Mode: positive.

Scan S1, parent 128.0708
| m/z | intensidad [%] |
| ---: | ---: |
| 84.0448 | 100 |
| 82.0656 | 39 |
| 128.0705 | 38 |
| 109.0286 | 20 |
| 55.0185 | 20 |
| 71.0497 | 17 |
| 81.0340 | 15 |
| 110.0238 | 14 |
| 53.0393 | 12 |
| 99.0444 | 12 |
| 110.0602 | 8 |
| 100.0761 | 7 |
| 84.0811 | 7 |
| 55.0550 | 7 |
Ion formula C6H10NO2+; adduct and structure open. RT = 117 s.
Peaks:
  m/z 53.0393 C4H5+ (loss of C2H5NO2)
  m/z 55.0185 C3H3O+ (loss of C3H7NO)
  m/z 55.0550 C4H7+ (loss of C2H3NO2)
  m/z 71.0497 C4H7O+ (loss of C2H3NO)
  m/z 81.0340 C5H5O+ (loss of CH5NO)
  m/z 82.0656 C5H8N+ (loss of CH2O2)
  m/z 84.0448 C4H6NO+ (loss of C2H4O)
  m/z 84.0811 C5H10N+ (loss of CO2)
  m/z 99.0444 C5H7O2+ (loss of CH3N)
  m/z 100.0761 C5H10NO+ (loss of CO)
  m/z 110.0602 C6H8NO+ (loss of H2O)
  m/z 128.0705 C6H10NO2+ (precursor)

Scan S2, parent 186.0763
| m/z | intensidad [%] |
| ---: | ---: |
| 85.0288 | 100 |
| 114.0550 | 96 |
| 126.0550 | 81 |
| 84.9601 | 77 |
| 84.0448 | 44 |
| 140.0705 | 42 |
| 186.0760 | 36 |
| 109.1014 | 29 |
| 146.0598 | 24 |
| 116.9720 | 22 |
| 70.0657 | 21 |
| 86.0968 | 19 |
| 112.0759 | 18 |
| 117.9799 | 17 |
Ion formula probably C8H12NO4+. RT = 117 s.
Peaks:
  m/z 70.0657 C4H8N+ (loss of C4H4O4)
  m/z 84.0448 C4H6NO+ (loss of C4H6O3)
  m/z 85.0288 C4H5O2+ (loss of C4H7NO2)
  m/z 86.0968 C5H12N+ (loss of C3O4)
  m/z 112.0759 C6H10NO+ (loss of C2H2O3)
  m/z 114.0550 C5H8NO2+ (loss of C3H4O2)
  m/z 126.0550 C6H8NO2+ (loss of C2H4O2)
  m/z 140.0705 C7H10NO2+ (loss of CH2O2)
  m/z 186.0760 C8H12NO4+ (precursor)

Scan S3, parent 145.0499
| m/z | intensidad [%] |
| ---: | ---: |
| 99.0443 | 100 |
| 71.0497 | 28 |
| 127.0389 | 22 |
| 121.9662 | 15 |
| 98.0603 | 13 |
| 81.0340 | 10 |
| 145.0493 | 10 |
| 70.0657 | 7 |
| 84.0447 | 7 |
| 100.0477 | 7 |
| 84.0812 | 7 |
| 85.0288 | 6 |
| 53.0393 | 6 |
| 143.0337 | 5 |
Ion formula C6H9O4+; adduct and structure open. RT = 142 s.
Peaks:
  m/z 53.0393 C4H5+ (loss of C2H4O4)
  m/z 71.0497 C4H7O+ (loss of C2H2O3)
  m/z 81.0340 C5H5O+ (loss of CH2O2 + H2O)
  m/z 85.0288 C4H5O2+ (loss of C2H4O2)
  m/z 99.0443 C5H7O2+ (loss of CH2O2)
  m/z 127.0389 C6H7O3+ (loss of H2O)
  m/z 145.0493 C6H9O4+ (precursor)

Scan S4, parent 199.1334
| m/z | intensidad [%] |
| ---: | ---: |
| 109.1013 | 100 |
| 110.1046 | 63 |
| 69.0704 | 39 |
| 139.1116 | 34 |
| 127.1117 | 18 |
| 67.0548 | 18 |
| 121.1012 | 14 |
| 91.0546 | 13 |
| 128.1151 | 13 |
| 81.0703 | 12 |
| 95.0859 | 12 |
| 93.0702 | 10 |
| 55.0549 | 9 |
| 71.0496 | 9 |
Ion formula C11H19O3+; adduct and structure open. RT = 146 s.
Peaks:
  m/z 55.0549 C4H7+ (loss of C7H12O3)
  m/z 67.0548 C5H7+ (loss of C6H12O3)
  m/z 69.0704 C5H9+ (loss of C6H10O3)
  m/z 71.0496 C4H7O+ (loss of C7H12O2)
  m/z 81.0703 C6H9+ (loss of C5H10O3)
  m/z 91.0546 C7H7+ (loss of C4H12O3)
  m/z 93.0702 C7H9+ (loss of C4H10O3)
  m/z 95.0859 C7H11+ (loss of C4H8O3)
  m/z 109.1013 C8H13+ (loss of C3H6O3)
  m/z 121.1012 C9H13+ (loss of C2H6O3)
  m/z 127.1117 C8H15O+ (loss of C3H4O2)
  m/z 139.1116 C9H15O+ (loss of C2H4O2)

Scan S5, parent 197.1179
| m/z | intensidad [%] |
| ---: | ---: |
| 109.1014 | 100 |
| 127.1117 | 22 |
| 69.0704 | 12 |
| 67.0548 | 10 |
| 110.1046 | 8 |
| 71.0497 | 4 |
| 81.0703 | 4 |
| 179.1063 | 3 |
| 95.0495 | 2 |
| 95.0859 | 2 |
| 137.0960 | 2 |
Ion formula C11H17O3+; adduct and structure open. RT = 146 s.
Peaks:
  m/z 67.0548 C5H7+ (loss of C6H10O3)
  m/z 69.0704 C5H9+ (loss of C6H8O3)
  m/z 109.1014 C8H13+ (loss of C3H4O3)
  m/z 127.1117 C8H15O+ (loss of C3H2O2)

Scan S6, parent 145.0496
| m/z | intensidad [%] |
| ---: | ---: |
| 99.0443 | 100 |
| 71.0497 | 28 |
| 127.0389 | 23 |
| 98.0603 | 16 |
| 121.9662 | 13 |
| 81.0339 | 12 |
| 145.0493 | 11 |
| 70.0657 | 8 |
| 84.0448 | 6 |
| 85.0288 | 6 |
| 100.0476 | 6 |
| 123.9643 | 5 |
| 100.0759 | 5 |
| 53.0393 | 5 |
Ion formula C6H9O4+; adduct and structure open. RT = 152 s.
Peaks:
  m/z 53.0393 C4H5+ (loss of C2H4O4)
  m/z 71.0497 C4H7O+ (loss of C2H2O3)
  m/z 81.0339 C5H5O+ (loss of CH2O2 + H2O)
  m/z 85.0288 C4H5O2+ (loss of C2H4O2)
  m/z 99.0443 C5H7O2+ (loss of CH2O2)
  m/z 127.0389 C6H7O3+ (loss of H2O)
  m/z 145.0493 C6H9O4+ (precursor)

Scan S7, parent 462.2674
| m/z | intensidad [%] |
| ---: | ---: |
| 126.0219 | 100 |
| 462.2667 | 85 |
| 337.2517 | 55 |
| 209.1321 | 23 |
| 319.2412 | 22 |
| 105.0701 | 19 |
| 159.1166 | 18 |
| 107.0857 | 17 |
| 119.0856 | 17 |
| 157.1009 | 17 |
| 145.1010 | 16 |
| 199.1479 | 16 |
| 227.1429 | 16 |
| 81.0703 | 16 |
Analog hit: Taurocholic acid | CC(CCC(=O)NCCS(=O)(=O)O)C1CCC2C3C(O)CC4CC(O)CCC4(C)C3CC(O)C12C | [M+H-2H2O]+ | delta -18.0106 | -H2O. That gives C26H40NO4S+. The scaffold is a hypothesis. RT = 154 s.
Peaks:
  m/z 81.0703 C6H9+
  m/z 105.0701 C8H9+
  m/z 107.0857 C8H11+
  m/z 119.0856 C9H11+
  m/z 126.0219 C2H8NO3S+
  m/z 145.1010 C11H13+
  m/z 157.1009 C12H13+
  m/z 159.1166 C12H15+
  m/z 199.1479 C15H19+
  m/z 209.1321 C16H17+
  m/z 319.2412 C24H31+ (loss of C2H9NO4S)
  m/z 337.2517 C24H33O+ (loss of C2H7NO3S)
  m/z 462.2667 C26H40NO4S+ (precursor)

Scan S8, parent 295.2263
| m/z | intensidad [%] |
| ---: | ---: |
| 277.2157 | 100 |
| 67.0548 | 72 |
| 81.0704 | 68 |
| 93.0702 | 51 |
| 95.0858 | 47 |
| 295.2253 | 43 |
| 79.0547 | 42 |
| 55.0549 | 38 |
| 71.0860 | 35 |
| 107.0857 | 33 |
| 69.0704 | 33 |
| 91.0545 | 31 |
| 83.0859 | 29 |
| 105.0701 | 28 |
Ion formula C18H31O3+; adduct and structure open. RT = 157 s.
Peaks:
  m/z 55.0549 C4H7+
  m/z 67.0548 C5H7+
  m/z 69.0704 C5H9+
  m/z 71.0860 C5H11+
  m/z 79.0547 C6H7+
  m/z 81.0704 C6H9+
  m/z 83.0859 C6H11+
  m/z 91.0545 C7H7+
  m/z 93.0702 C7H9+
  m/z 95.0858 C7H11+
  m/z 105.0701 C8H9+ (loss of C10H22O3)
  m/z 107.0857 C8H11+ (loss of C10H20O3)
  m/z 277.2157 C18H29O2+ (loss of H2O)
  m/z 295.2253 C18H31O3+ (precursor)

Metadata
Source: Mus musculus
Mass spectrometer: Q Exactive Plus
Study design: Mice infected with Trypanosoma cruzi were treated with carnitine, benznidazole or vehicle, and compared with uninfected mice. Liver and oesophagus metabolomes were profiled at day 17 after infection to test how carnitine supplementation alters infection-induced metabolic changes.
Strain: C3H/HeJ
Material: liver
Health: acute Chagas disease
Method: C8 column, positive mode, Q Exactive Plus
Treatment: infected, benznidazole
Time: 17 days after infection
Study: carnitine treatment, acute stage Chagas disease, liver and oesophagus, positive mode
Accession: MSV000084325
